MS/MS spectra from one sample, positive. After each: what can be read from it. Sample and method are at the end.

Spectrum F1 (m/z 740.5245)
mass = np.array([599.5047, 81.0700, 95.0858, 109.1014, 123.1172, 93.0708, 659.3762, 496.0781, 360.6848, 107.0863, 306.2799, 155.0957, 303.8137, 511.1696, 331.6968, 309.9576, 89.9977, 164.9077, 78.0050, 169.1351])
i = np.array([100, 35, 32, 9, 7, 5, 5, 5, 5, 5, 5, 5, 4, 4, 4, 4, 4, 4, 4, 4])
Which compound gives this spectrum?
Fragment formulas: 599.5047 C39H67O4+, 109.1014 C8H13+, 95.0858 C7H11+, 81.0700 C6H9+. PE 36:4, C41H74NO8P, [M+H]+; phosphatidylethanolamine by its class-specific fragments. RT = 4.1 min

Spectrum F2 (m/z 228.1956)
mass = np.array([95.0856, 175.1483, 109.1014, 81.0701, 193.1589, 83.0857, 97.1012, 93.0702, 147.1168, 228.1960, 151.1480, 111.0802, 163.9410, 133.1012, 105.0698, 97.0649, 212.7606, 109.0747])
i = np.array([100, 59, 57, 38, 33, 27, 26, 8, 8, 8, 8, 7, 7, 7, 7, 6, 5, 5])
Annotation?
Peaks explained: 175.1483 C13H19+, 95.0856 C7H11+. Ion formula C13H26NO2+; adduct and structure open. Likely class: Fatty Acyls. Confidence 1.00. RT = 4.6 min

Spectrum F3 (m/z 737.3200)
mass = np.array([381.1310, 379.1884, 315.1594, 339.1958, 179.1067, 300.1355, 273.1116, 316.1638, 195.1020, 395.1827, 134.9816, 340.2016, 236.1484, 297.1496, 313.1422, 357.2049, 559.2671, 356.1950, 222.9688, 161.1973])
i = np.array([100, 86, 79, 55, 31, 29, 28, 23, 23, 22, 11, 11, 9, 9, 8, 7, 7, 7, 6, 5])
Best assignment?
Unknown. RT = 5.8 min

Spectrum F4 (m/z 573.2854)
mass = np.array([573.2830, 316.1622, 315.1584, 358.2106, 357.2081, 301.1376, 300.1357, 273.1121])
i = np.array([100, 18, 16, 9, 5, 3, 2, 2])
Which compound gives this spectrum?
Unknown. RT = 5.8 min

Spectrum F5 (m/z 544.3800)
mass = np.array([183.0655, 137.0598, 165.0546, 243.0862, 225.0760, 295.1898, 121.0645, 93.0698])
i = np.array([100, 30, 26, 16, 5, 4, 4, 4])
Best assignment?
Unassigned. RT = 5.9 min

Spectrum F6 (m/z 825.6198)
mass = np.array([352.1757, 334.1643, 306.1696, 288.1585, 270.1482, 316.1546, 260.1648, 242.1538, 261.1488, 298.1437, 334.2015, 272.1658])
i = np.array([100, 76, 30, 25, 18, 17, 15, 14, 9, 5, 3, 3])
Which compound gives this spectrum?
Not annotated. RT = 6.4 min

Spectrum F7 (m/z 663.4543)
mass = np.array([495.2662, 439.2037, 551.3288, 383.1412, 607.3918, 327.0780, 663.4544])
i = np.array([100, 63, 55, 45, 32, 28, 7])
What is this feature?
Main product ions: 551.3288 C34H48O4P+, 495.2662 C30H40O4P+, 439.2037 C26H32O4P+, 383.1412 C22H24O4P+. Tris(2,4-di-tert-butylphenyl)phosphate, C42H63O4P, [M+H]+, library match (level 2). SMILES c1cc(OP(=O)(Oc2ccc(C(C)(C)C)cc2C(C)(C)C)Oc2ccc(C(C)(C)C)cc2C(C)(C)C)c(C(C)(C)C)cc1C(C)(C)C. Belongs to Organic acids and derivatives > Organic phosphoric acids and derivatives. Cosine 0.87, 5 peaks. RT = 7.6 min

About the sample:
Organism: Zea mays, Bacillus subtilis
Mass spectrometer: Q-Exactive
Preparation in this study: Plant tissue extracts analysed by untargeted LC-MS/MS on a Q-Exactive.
Material: root
Time: time point T4
Dataset: Corn Time Laps II
